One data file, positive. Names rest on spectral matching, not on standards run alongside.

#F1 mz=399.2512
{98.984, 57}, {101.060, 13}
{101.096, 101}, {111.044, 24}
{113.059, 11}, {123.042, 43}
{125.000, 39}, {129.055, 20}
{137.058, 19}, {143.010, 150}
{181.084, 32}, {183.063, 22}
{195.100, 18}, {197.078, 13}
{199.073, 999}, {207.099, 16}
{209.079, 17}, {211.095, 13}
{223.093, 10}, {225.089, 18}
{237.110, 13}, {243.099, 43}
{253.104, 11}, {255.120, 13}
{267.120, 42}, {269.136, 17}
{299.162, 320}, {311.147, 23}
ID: Tentative: Tri(butoxyethyl)phosphate (C18H39O7P, [M+H]+), CCCCOCCOP(=O)(OCCOCCCC)OCCOCCCC, or a close isomer. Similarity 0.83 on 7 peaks. RT = 3.8 min.
Peak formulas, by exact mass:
m/z 98.984 H4O4P+
m/z 101.096 C6H13O+
m/z 125.000 C2H6O4P+
m/z 143.010 C2H8O5P+
m/z 199.073 C6H16O5P+
m/z 225.089 C8H18O5P+
m/z 243.099 C8H20O6P+
m/z 299.162 C12H28O6P+

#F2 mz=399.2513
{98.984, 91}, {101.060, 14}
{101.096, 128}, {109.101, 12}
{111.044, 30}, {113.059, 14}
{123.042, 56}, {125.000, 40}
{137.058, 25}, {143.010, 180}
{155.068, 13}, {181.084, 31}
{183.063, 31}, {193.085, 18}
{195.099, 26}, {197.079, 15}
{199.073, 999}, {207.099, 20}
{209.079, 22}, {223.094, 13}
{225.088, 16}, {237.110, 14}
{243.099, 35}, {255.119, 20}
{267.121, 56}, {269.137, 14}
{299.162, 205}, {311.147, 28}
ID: Level 3: C18H39O7P | [M+H]+ | Tri(butoxyethyl)phosphate or isomer | CCCCOCCOP(=O)(OCCOCCCC)OCCOCCCC. Class: Organic acids and derivatives / Organic phosphoric acids and derivatives. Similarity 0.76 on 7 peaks. RT = 4.0 min.
Peak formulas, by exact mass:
m/z 98.984 H4O4P+
m/z 101.096 C6H13O+
m/z 125.000 C2H6O4P+
m/z 143.010 C2H8O5P+
m/z 199.073 C6H16O5P+
m/z 225.088 C8H18O5P+
m/z 243.099 C8H20O6P+
m/z 299.162 C12H28O6P+

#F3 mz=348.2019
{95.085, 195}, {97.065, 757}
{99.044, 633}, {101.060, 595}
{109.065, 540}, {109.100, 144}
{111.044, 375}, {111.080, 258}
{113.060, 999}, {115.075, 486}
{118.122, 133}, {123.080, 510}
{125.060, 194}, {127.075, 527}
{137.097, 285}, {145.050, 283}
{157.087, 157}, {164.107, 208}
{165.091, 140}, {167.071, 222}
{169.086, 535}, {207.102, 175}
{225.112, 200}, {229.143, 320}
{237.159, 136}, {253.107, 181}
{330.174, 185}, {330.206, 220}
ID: The ion is C16H30NO7+. Estimated probability 0.91. RT = 4.2 min.
Peak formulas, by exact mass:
m/z 95.085 C7H11+
m/z 97.065 C6H9O+
m/z 99.044 C5H7O2+
m/z 101.060 C5H9O2+
m/z 109.065 C7H9O+
m/z 111.044 C6H7O2+
m/z 111.080 C7H11O+
m/z 113.060 C6H9O2+
m/z 115.075 C6H11O2+
m/z 123.080 C8H11O+
m/z 125.060 C7H9O2+
m/z 127.075 C7H11O2+
m/z 137.097 C9H13O+
m/z 145.050 C6H9O4+
m/z 164.107 C10H14NO+
m/z 165.091 C10H13O2+
m/z 169.086 C9H13O3+
m/z 229.143 C12H21O4+
m/z 253.107 C13H17O5+ (loss of C3H13NO2)

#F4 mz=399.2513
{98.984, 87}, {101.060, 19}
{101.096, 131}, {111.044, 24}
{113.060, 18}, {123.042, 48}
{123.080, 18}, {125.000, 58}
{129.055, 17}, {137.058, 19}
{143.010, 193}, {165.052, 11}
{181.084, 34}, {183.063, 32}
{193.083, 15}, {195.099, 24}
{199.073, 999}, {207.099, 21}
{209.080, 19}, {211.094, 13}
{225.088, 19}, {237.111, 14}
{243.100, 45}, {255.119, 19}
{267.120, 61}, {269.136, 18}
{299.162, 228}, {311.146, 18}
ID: [M+H]+ of C18H39O7P. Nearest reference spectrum Tri(butoxyethyl)phosphate, C(C)CCOCCOP(=O)(OCCOCCCC)OCCOCCCC; the fit is partial, so an isomer is as likely. Belongs to Organic acids and derivatives / Organic phosphoric acids and derivatives. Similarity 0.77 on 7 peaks. RT = 4.2 min.
Peak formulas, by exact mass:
m/z 98.984 H4O4P+
m/z 101.096 C6H13O+
m/z 125.000 C2H6O4P+
m/z 143.010 C2H8O5P+
m/z 199.073 C6H16O5P+
m/z 225.088 C8H18O5P+
m/z 243.100 C8H20O6P+
m/z 299.162 C12H28O6P+

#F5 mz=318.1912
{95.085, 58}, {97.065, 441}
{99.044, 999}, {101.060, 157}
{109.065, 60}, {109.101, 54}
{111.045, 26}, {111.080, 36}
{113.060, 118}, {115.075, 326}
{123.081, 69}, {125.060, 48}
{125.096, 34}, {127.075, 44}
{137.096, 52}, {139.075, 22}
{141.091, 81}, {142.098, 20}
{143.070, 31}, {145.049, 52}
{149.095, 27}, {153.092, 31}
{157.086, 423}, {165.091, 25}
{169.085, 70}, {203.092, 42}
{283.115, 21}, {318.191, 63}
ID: The ion is C15H28NO6+. Estimated probability 0.99. RT = 4.3 min.
Peak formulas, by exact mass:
m/z 95.085 C7H11+
m/z 97.065 C6H9O+
m/z 99.044 C5H7O2+
m/z 101.060 C5H9O2+
m/z 109.065 C7H9O+
m/z 109.101 C8H13+
m/z 113.060 C6H9O2+
m/z 115.075 C6H11O2+
m/z 123.081 C8H11O+
m/z 125.060 C7H9O2+
m/z 127.075 C7H11O2+
m/z 137.096 C9H13O+
m/z 141.091 C8H13O2+
m/z 145.049 C6H9O4+
m/z 157.086 C8H13O3+
m/z 169.085 C9H13O3+
m/z 203.092 C9H15O5+
m/z 318.191 precursor

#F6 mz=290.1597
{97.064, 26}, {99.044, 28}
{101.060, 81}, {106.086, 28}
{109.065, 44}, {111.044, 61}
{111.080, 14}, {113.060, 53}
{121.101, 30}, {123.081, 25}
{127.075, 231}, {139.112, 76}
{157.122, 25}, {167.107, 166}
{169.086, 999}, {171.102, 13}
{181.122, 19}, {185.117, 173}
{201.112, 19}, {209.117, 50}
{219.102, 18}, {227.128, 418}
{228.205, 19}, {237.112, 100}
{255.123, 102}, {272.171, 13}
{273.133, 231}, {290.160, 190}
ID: C13H24NO6+; most likely C13H20O6 as [M+NH4]+. No structure assigned. Estimated probability 0.91. RT = 4.3 min.
Candidates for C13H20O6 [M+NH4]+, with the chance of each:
6,8-dioxotridecanedioic acid, O=C(O)CCCCC(=O)CC(=O)CCCCC(=O)O (0.05)
CCC1CC(=O)OC(C)CC(=O)OC(C)CC(=O)O1 (0.03)
CC(C)(CC(=O)CC(=O)CC(C)(C)C(=O)O)C(=O)O (in silico) (0.03)
not listed (0.89)
Peak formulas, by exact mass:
m/z 101.060 C5H9O2+
m/z 109.065 C7H9O+
m/z 111.044 C6H7O2+
m/z 113.060 C6H9O2+
m/z 127.075 C7H11O2+
m/z 139.112 C9H15O+
m/z 167.107 C10H15O2+
m/z 169.086 C9H13O3+
m/z 185.117 C10H17O3+
m/z 209.117 C12H17O3+ (loss of CH7NO3)
m/z 227.128 C12H19O4+ (loss of CH5NO2)
m/z 237.112 C13H17O4+ (loss of 2 H2O + NH3)
m/z 255.123 C13H19O5+ (loss of H2O + NH3)
m/z 273.133 C13H21O6+ (loss of NH3)
m/z 290.160 precursor

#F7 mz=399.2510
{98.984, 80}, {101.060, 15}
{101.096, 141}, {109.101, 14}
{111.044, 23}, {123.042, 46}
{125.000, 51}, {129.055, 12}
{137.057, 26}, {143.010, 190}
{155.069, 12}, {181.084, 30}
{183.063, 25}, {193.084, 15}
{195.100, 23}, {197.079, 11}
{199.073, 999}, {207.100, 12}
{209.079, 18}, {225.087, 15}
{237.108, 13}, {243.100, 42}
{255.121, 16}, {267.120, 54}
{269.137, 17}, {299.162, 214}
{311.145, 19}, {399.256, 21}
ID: Level 3: C18H39O7P | [M+H]+ | Tri(butoxyethyl)phosphate or isomer | O(CCOCCCC)P(=O)(OCCOCCCC)OCCOCCCC. Compound class: Organic phosphoric acids and derivatives. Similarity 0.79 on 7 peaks. RT = 4.4 min.
Peak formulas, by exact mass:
m/z 98.984 H4O4P+
m/z 101.096 C6H13O+
m/z 125.000 C2H6O4P+
m/z 143.010 C2H8O5P+
m/z 199.073 C6H16O5P+
m/z 243.100 C8H20O6P+
m/z 299.162 C12H28O6P+

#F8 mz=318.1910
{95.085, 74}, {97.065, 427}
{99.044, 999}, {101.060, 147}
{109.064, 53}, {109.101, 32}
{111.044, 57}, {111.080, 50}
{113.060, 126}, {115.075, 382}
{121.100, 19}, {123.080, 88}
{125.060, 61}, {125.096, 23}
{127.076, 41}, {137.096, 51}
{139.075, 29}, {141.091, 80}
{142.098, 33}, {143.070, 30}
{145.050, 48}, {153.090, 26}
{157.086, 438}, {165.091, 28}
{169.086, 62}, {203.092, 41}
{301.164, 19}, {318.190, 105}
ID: The ion is C15H28NO6+. Estimated probability 0.98. RT = 4.5 min.
Peak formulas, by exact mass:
m/z 95.085 C7H11+
m/z 97.065 C6H9O+
m/z 99.044 C5H7O2+
m/z 101.060 C5H9O2+
m/z 109.064 C7H9O+
m/z 111.044 C6H7O2+
m/z 111.080 C7H11O+
m/z 113.060 C6H9O2+
m/z 115.075 C6H11O2+
m/z 123.080 C8H11O+
m/z 125.060 C7H9O2+
m/z 127.076 C7H11O2+
m/z 137.096 C9H13O+
m/z 141.091 C8H13O2+
m/z 145.050 C6H9O4+
m/z 157.086 C8H13O3+
m/z 169.086 C9H13O3+
m/z 203.092 C9H15O5+
m/z 318.190 precursor

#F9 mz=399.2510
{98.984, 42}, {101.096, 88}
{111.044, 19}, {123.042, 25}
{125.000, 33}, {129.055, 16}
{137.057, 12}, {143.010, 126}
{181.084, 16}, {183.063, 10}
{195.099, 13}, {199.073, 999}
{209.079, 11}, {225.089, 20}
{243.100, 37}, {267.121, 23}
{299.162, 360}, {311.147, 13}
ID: Level 2: Tri(butoxyethyl)phosphate | C18H39O7P | [M+H]+ | C(CC)COCCOP(=O)(OCCOCCCC)OCCOCCCC A positional isomer or stereoisomer could give the same spectrum. (Organic phosphoric acids and derivatives). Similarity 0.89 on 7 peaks. RT = 4.6 min.
Peak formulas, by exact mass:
m/z 98.984 H4O4P+
m/z 101.096 C6H13O+ (*CCOCCCC)
m/z 125.000 C2H6O4P+
m/z 143.010 C2H8O5P+
m/z 199.073 C6H16O5P+
m/z 225.089 C8H18O5P+
m/z 243.100 C8H20O6P+
m/z 299.162 C12H28O6P+ (*OP(=O)(OCCOCCCC)OCCOCCCC)

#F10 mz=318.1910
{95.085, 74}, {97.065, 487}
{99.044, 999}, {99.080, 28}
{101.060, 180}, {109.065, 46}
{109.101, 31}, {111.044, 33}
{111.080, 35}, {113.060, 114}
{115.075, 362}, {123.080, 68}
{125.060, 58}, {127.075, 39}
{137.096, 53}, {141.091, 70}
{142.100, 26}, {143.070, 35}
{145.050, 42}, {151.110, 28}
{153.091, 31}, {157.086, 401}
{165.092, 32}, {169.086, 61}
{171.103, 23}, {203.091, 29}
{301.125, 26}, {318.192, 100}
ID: The ion is C15H28NO6+. Estimated probability 0.98. RT = 4.7 min.
Peak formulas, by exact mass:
m/z 95.085 C7H11+
m/z 97.065 C6H9O+
m/z 99.044 C5H7O2+
m/z 101.060 C5H9O2+
m/z 109.065 C7H9O+
m/z 113.060 C6H9O2+
m/z 115.075 C6H11O2+
m/z 123.080 C8H11O+
m/z 125.060 C7H9O2+
m/z 137.096 C9H13O+
m/z 141.091 C8H13O2+
m/z 145.050 C6H9O4+
m/z 157.086 C8H13O3+
m/z 169.086 C9H13O3+
m/z 318.192 precursor

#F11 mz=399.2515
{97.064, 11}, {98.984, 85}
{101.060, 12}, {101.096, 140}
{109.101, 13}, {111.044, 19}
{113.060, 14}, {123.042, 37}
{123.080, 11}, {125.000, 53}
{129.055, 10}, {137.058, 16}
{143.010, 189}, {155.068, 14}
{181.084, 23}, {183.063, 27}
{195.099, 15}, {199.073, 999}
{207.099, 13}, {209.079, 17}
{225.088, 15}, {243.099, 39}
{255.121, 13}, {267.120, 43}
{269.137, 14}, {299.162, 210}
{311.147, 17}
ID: [M+H]+ of C18H39O7P. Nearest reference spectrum Tri(butoxyethyl)phosphate, CCCCOCCOP(=O)(OCCOCCCC)OCCOCCCC; the fit is partial, so an isomer is as likely. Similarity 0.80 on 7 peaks. RT = 4.8 min.
Peak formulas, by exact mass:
m/z 98.984 H4O4P+
m/z 101.096 C6H13O+
m/z 125.000 C2H6O4P+
m/z 143.010 C2H8O5P+
m/z 199.073 C6H16O5P+
m/z 243.099 C8H20O6P+
m/z 299.162 C12H28O6P+

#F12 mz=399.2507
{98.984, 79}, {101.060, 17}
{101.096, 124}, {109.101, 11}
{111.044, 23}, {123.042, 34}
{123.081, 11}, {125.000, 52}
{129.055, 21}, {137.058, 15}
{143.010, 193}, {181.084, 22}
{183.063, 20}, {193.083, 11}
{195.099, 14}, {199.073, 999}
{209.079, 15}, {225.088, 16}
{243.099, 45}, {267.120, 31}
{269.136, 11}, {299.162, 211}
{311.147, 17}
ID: [M+H]+ of C18H39O7P. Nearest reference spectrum Tri(butoxyethyl)phosphate, CCCCOCCOP(=O)(OCCOCCCC)OCCOCCCC; the fit is partial, so an isomer is as likely. Class: Organic acids and derivatives > Organic phosphoric acids and derivatives. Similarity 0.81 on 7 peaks. RT = 5.0 min.
Peak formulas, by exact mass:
m/z 98.984 H4O4P+
m/z 101.096 C6H13O+
m/z 125.000 C2H6O4P+
m/z 143.010 C2H8O5P+
m/z 199.073 C6H16O5P+
m/z 225.088 C8H18O5P+
m/z 243.099 C8H20O6P+
m/z 299.162 C12H28O6P+

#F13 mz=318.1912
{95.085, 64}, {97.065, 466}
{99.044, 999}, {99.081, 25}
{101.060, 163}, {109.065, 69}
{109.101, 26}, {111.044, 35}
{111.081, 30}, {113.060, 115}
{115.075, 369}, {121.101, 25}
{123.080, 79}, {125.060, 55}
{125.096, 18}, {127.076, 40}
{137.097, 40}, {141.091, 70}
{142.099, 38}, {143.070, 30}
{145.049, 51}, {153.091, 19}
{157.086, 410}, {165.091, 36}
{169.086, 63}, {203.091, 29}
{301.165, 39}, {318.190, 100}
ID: The ion is C15H28NO6+. Estimated probability 0.98. RT = 5.1 min.
Peak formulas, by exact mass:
m/z 95.085 C7H11+
m/z 97.065 C6H9O+
m/z 99.044 C5H7O2+
m/z 101.060 C5H9O2+
m/z 109.065 C7H9O+
m/z 113.060 C6H9O2+
m/z 115.075 C6H11O2+
m/z 123.080 C8H11O+
m/z 125.060 C7H9O2+
m/z 137.097 C9H13O+
m/z 141.091 C8H13O2+
m/z 145.049 C6H9O4+
m/z 157.086 C8H13O3+
m/z 169.086 C9H13O3+
m/z 318.190 precursor

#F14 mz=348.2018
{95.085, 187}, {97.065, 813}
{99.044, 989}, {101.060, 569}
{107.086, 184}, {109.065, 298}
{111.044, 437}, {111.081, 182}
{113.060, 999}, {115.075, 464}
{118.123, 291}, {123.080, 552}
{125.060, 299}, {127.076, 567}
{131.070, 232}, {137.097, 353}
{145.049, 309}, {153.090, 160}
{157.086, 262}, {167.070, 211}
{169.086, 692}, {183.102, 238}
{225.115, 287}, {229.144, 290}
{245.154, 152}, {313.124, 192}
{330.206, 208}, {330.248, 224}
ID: The ion is C16H30NO7+. Estimated probability 0.91. RT = 5.1 min.
Peak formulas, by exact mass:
m/z 95.085 C7H11+
m/z 97.065 C6H9O+
m/z 99.044 C5H7O2+
m/z 101.060 C5H9O2+
m/z 107.086 C8H11+
m/z 109.065 C7H9O+
m/z 111.044 C6H7O2+
m/z 111.081 C7H11O+
m/z 113.060 C6H9O2+
m/z 115.075 C6H11O2+
m/z 123.080 C8H11O+
m/z 125.060 C7H9O2+
m/z 127.076 C7H11O2+
m/z 131.070 C6H11O3+
m/z 137.097 C9H13O+
m/z 145.049 C6H9O4+
m/z 157.086 C8H13O3+
m/z 167.070 C9H11O3+
m/z 169.086 C9H13O3+
m/z 183.102 C10H15O3+
m/z 229.144 C12H21O4+

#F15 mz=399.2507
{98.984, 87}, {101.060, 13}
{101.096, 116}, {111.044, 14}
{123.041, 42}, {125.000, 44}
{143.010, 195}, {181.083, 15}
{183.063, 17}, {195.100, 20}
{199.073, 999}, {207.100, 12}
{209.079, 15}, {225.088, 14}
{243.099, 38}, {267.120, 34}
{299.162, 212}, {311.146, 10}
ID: Level 3: C18H39O7P | [M+H]+ | Tri(butoxyethyl)phosphate or isomer | C(CC)COCCOP(=O)(OCCOCCCC)OCCOCCCC. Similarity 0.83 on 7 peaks. RT = 5.1 min.
Peak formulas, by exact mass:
m/z 98.984 H4O4P+
m/z 101.096 C6H13O+
m/z 125.000 C2H6O4P+
m/z 143.010 C2H8O5P+
m/z 199.073 C6H16O5P+
m/z 225.088 C8H18O5P+
m/z 243.099 C8H20O6P+
m/z 299.162 C12H28O6P+

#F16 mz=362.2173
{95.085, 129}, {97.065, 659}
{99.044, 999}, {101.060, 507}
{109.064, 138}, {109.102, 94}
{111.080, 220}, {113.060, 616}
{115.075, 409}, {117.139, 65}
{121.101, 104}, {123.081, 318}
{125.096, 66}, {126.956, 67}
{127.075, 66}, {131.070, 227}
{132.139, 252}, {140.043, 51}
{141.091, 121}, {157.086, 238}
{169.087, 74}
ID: The ion is C17H32NO7+. Estimated probability 0.97. RT = 5.2 min.
Peak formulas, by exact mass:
m/z 95.085 C7H11+
m/z 97.065 C6H9O+
m/z 99.044 C5H7O2+
m/z 101.060 C5H9O2+
m/z 109.064 C7H9O+
m/z 109.102 C8H13+
m/z 111.080 C7H11O+
m/z 113.060 C6H9O2+
m/z 115.075 C6H11O2+
m/z 121.101 C9H13+
m/z 123.081 C8H11O+
m/z 125.096 C8H13O+
m/z 127.075 C7H11O2+
m/z 131.070 C6H11O3+
m/z 141.091 C8H13O2+
m/z 157.086 C8H13O3+

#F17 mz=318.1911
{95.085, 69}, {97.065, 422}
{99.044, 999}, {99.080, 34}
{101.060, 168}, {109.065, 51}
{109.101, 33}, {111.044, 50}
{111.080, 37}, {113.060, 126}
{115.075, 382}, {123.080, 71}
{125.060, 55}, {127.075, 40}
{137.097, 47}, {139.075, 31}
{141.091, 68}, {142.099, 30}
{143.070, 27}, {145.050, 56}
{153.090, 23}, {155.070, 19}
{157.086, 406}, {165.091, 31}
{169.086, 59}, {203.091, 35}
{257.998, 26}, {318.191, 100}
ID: C15H28NO6+; most likely C15H24O6 as [M+NH4]+. No structure assigned. Estimated probability 0.93. RT = 5.2 min.
Peak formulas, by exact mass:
m/z 95.085 C7H11+
m/z 97.065 C6H9O+
m/z 99.044 C5H7O2+
m/z 101.060 C5H9O2+
m/z 109.065 C7H9O+
m/z 111.044 C6H7O2+
m/z 113.060 C6H9O2+
m/z 115.075 C6H11O2+
m/z 123.080 C8H11O+
m/z 125.060 C7H9O2+
m/z 137.097 C9H13O+
m/z 141.091 C8H13O2+
m/z 145.050 C6H9O4+
m/z 157.086 C8H13O3+
m/z 169.086 C9H13O3+
m/z 318.191 precursor

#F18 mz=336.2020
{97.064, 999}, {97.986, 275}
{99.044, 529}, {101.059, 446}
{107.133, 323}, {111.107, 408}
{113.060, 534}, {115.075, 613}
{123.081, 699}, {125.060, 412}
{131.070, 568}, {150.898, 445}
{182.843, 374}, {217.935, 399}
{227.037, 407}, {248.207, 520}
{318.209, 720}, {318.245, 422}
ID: The ion is C15H30NO7+. Another ion of the same compound would help confirm this. Estimated probability 0.91. RT = 5.3 min.
Peak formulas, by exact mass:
m/z 97.064 C6H9O+
m/z 99.044 C5H7O2+
m/z 101.059 C5H9O2+
m/z 113.060 C6H9O2+
m/z 115.075 C6H11O2+
m/z 123.081 C8H11O+
m/z 125.060 C7H9O2+
m/z 131.070 C6H11O3+

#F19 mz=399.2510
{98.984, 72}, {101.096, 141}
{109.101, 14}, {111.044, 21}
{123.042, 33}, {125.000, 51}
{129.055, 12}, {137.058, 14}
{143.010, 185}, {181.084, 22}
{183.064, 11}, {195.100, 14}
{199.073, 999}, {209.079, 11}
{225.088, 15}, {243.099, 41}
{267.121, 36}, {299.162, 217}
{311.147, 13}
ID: Tentative: Tri(butoxyethyl)phosphate (C18H39O7P, [M+H]+), C(COP(=O)(OCCOCCCC)OCCOCCCC)OCCCC, or a close isomer. Belongs to Organic acids and derivatives > Organic phosphoric acids and derivatives. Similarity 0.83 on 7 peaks. RT = 5.3 min.
Peak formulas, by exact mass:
m/z 98.984 H4O4P+
m/z 101.096 C6H13O+
m/z 125.000 C2H6O4P+
m/z 143.010 C2H8O5P+
m/z 199.073 C6H16O5P+
m/z 225.088 C8H18O5P+
m/z 243.099 C8H20O6P+
m/z 299.162 C12H28O6P+

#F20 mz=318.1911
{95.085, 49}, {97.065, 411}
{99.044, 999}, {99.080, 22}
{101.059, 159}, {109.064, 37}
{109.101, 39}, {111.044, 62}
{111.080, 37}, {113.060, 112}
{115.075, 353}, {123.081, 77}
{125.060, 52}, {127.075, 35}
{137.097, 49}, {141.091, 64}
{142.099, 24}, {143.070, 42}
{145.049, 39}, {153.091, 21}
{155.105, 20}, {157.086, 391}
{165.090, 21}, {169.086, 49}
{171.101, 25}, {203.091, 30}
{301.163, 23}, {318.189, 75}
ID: The ion is C15H28NO6+. Estimated probability 0.98. RT = 5.4 min.
Peak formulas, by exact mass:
m/z 95.085 C7H11+
m/z 97.065 C6H9O+
m/z 99.044 C5H7O2+
m/z 101.059 C5H9O2+
m/z 111.044 C6H7O2+
m/z 113.060 C6H9O2+
m/z 115.075 C6H11O2+
m/z 123.081 C8H11O+
m/z 125.060 C7H9O2+
m/z 137.097 C9H13O+
m/z 141.091 C8H13O2+
m/z 143.070 C7H11O3+
m/z 157.086 C8H13O3+
m/z 169.086 C9H13O3+
m/z 318.189 precursor

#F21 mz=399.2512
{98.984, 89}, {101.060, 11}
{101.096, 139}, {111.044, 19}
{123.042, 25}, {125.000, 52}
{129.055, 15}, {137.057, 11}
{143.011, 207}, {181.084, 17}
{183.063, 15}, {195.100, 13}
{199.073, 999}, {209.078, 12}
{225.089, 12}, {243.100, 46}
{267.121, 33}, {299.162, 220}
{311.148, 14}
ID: Formula C18H39O7P, ion [M+H]+. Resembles Tri(butoxyethyl)phosphate (C(CC)COCCOP(=O)(OCCOCCCC)OCCOCCCC) but not peak for peak; possibly an isomer. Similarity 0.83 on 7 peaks. RT = 5.5 min.
Peak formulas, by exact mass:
m/z 98.984 H4O4P+
m/z 101.096 C6H13O+
m/z 125.000 C2H6O4P+
m/z 143.011 C2H8O5P+
m/z 199.073 C6H16O5P+
m/z 225.089 C8H18O5P+
m/z 243.100 C8H20O6P+
m/z 299.162 C12H28O6P+

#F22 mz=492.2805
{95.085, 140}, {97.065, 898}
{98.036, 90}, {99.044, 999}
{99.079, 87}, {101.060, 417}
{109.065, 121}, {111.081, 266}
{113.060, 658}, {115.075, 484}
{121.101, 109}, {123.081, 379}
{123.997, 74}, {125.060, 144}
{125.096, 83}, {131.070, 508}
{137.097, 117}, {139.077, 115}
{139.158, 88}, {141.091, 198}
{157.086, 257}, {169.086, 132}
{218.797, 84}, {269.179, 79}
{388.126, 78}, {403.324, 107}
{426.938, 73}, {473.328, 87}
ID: The ion is C23H42NO10+. Estimated probability 0.95. RT = 5.6 min.
Peak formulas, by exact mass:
m/z 95.085 C7H11+
m/z 97.065 C6H9O+
m/z 99.044 C5H7O2+
m/z 101.060 C5H9O2+
m/z 109.065 C7H9O+
m/z 111.081 C7H11O+
m/z 113.060 C6H9O2+
m/z 115.075 C6H11O2+
m/z 121.101 C9H13+
m/z 123.081 C8H11O+
m/z 125.060 C7H9O2+
m/z 125.096 C8H13O+
m/z 131.070 C6H11O3+
m/z 137.097 C9H13O+
m/z 141.091 C8H13O2+
m/z 157.086 C8H13O3+
m/z 169.086 C9H13O3+

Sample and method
MS platform: LTQ Velos ETD
Sample: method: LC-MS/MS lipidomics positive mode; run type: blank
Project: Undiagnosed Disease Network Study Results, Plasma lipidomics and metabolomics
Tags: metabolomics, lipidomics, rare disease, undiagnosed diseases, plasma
